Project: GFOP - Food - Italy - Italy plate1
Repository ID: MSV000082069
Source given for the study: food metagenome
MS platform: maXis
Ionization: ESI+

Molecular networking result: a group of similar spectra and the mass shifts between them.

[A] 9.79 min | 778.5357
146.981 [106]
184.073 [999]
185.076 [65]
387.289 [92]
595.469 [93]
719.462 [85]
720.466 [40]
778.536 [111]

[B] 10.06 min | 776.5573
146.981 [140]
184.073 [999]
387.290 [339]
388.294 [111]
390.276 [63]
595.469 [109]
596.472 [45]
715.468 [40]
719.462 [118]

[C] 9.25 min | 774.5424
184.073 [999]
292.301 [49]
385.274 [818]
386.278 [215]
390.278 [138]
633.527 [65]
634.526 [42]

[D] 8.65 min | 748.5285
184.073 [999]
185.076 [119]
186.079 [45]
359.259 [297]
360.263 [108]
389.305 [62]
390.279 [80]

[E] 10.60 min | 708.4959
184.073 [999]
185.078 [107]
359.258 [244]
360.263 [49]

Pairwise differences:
A - B: 1.978 (+O -CH2)
B - C: 2.015 (+H2)
B - D: 28.029 (+C2H4)
D - E: 40.033 (+C3H4)

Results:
A: Lipid PC 36:6 (C44H76NO8P, [M+H]+); chains and positions are not fixed.
B: The ion is C45H79NO7P+. Class: Glycerophospholipids.
C: The ion is C45H77NO7P+.
D: The ion is C43H75NO7P+.
E: Level 3: PC O-32:6 | C40H70NO7P | [M+H]+.
